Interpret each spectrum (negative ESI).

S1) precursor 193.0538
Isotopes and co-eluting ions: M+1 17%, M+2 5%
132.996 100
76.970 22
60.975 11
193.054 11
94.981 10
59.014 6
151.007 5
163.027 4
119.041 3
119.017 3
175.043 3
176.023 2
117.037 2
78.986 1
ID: Formula only (level 4): C7H14O4S, [M-H]-. RT 123 s. Collision energy 77.
Peak assignments: 59.014 C2H3O2- loss of C5H10O2S; 60.975 CHOS- loss of C6H12O3; 76.970 CHO2S- loss of C6H12O2; 94.981 CH3O3S- loss of C6H10O; 132.996 C4H5O3S- loss of C3H8O; 151.007 C4H7O4S- loss of C3H6; 193.054 precursor

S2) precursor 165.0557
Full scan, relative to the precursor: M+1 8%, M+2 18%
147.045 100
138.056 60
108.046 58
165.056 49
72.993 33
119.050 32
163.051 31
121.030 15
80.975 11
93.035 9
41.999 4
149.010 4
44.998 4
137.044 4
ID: Ion formula C9H9O3-; adduct and structure open. Estimated probability 1.00. RT 127 s. Collision energy 77.
Peak assignments: 72.993 C2HO3- loss of C7H8; 93.035 C6H5O- loss of C3H4O2; 119.050 C8H7O- loss of CH2O2; 121.030 C7H5O2- loss of C2H4O; 147.045 C9H7O2- loss of H2O

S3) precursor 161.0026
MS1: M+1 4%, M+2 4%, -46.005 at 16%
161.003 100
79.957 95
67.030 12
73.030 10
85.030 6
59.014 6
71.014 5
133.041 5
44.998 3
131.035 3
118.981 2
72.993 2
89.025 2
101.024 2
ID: Ion formula C4H5N2O3S-; adduct and structure open. Estimated probability 0.99. RT 128 s. Collision energy 77.
Peak assignments: 59.014 C2H3O2- loss of C2H2N2OS; 67.030 C3H3N2- loss of CH2O3S; 71.014 C3H3O2- loss of CH2N2OS; 73.030 C3H5O2- loss of CN2OS; 85.030 C4H5O2- loss of N2OS; 161.003 precursor

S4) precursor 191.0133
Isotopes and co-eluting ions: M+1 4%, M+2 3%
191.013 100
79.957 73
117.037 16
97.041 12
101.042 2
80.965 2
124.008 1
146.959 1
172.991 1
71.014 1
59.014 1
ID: Best ion formula, uncertain: C5H7N2O4S-. Estimated probability 0.68. RT 140 s. Collision energy 77.
Peak assignments: 97.041 C4H5N2O- loss of CH2O3S; 191.013 precursor

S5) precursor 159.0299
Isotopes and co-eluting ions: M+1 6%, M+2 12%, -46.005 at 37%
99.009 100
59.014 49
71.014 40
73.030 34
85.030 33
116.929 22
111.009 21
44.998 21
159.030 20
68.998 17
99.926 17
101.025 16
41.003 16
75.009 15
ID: Ion formula C6H7O5-; adduct and structure open. Estimated probability 1.00. RT 179 s. Collision energy 77.
Peak assignments: 41.003 C2HO- loss of C4H6O4; 44.998 CHO2- loss of C5H6O3; 59.014 C2H3O2- loss of C4H4O3; 68.998 C3HO2- loss of C3H6O3; 71.014 C3H3O2- loss of C3H4O3; 73.030 C3H5O2- loss of C3H2O3; 75.009 C2H3O3- loss of C4H4O2; 85.030 C4H5O2- loss of C2H2O3; 99.009 C4H3O3- loss of C2H4O2; 101.025 C4H5O3- loss of C2H2O2; 111.009 C5H3O3- loss of CH4O2; 159.030 precursor

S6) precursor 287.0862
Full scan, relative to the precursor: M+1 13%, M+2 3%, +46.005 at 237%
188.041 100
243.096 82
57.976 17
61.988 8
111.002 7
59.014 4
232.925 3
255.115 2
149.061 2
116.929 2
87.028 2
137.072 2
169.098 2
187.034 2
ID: C15H15N2O2S-; most likely C15H16N2O2S as [M-H]-. No structure assigned. Estimated probability 0.96. RT 183 s. Collision energy 77.
Peak assignments: 57.976 CNS-; 59.014 C2H3O2-; 111.002 C4H3N2S- loss of C11H12O2; 188.041 C10H8N2S-•; 243.096 C14H15N2S- loss of CO2

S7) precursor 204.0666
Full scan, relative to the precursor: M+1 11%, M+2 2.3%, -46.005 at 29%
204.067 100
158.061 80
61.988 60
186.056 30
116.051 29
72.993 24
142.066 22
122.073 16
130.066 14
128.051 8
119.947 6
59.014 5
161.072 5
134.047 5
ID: Tentative: Indolelactic acid (C11H11NO3, [M-H]-), O=C(O)C(O)Cc1c[nH]c2ccccc12, or a close isomer. (Organoheterocyclic compounds > Indoles and derivatives). RT 187 s. Collision energy 77.
Peak assignments: 72.993 C2HO3- loss of C9H9N; 116.051 C8H6N- loss of C3H4O3; 128.051 C9H6N- loss of C2H4O3; 130.066 C9H8N- loss of C2H2O3; 142.066 C10H8N- loss of CH2O3; 158.061 C10H8NO- loss of CH2O2; 186.056 C11H8NO2- loss of H2O; 204.067 precursor

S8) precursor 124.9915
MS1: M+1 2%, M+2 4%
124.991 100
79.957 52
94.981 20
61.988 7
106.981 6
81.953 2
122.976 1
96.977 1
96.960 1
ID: Ion formula C2H5O4S-; adduct and structure open. Class: Organic sulfonic acids and derivatives. Estimated probability 1.00. RT 190 s. Collision energy 77.
Peak assignments: 94.981 CH3O3S- loss of CH2O; 106.981 C2H3O3S- loss of H2O; 124.991 precursor

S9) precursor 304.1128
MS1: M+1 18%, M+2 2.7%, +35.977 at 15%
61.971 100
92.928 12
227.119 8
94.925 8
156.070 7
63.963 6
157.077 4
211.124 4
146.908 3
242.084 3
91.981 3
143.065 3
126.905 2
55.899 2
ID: C15H18N3O2S-; most likely C15H19N3O2S as [M-H]-. No structure assigned. Estimated probability 0.75. RT 196 s. Collision energy 77.
Peak assignments: 157.077 C10H9N2- loss of C5H9NO2S; 211.124 C14H15N2- loss of CH3NO2S; 227.119 C14H15N2O- loss of CH3NOS

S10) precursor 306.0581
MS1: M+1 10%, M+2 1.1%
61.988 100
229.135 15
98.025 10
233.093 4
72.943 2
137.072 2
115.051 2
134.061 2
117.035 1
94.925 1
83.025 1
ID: Formula only (level 4): ion C9H12N3O9-; adduct uncertain. RT 203 s. Collision energy 77.
Peak assignments: 98.025 C4H4NO2-

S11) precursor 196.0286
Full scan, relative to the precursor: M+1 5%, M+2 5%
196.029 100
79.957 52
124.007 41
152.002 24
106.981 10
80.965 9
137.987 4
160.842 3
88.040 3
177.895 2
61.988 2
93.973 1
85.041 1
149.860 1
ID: C5H10NO5S-; most likely C5H11NO5S as [M-H]-. No structure assigned. Class: Organic sulfonic acids and derivatives. Estimated probability 0.98. RT 220 s. Collision energy 77.
Structure candidates for C5H11NO5S [M-H]-, most likely first: 2-(2-hydroxypropanoylamino)ethanesulfonic acid, CC(O)C(=O)NCCS(=O)(=O)O (in silico), p=23%; something else, p=77%
Peak assignments: 80.965 HO3S- loss of C5H9NO2; 88.040 C3H6NO2- loss of C2H4O3S; 106.981 C2H3O3S- loss of C3H7NO2; 124.007 C2H6NO3S- loss of C3H4O2; 137.987 C2H4NO4S- loss of C3H6O; 152.002 C3H6NO4S- loss of C2H4O; 196.029 precursor

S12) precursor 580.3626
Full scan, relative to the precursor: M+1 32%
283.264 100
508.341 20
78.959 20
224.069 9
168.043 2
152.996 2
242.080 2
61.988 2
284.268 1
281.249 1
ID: Ion formula C28H55NO9P-; adduct and structure open. Class: Glycerophospholipids. Estimated probability 1.00. RT 233 s. Collision energy 77.
Peak assignments: 78.959 O3P-; 224.069 C7H15NO5P-; 283.264 C18H35O2-; 508.341 C25H51NO7P- loss of C3H4O2

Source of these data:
Sample origin: Mus musculus
Instrument: Thermo orbitrap exploris 240
Genotype: control (empty vector)
Treatment: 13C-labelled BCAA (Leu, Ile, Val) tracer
Material: differentiated brown adipocytes
Time: 6 h
Sample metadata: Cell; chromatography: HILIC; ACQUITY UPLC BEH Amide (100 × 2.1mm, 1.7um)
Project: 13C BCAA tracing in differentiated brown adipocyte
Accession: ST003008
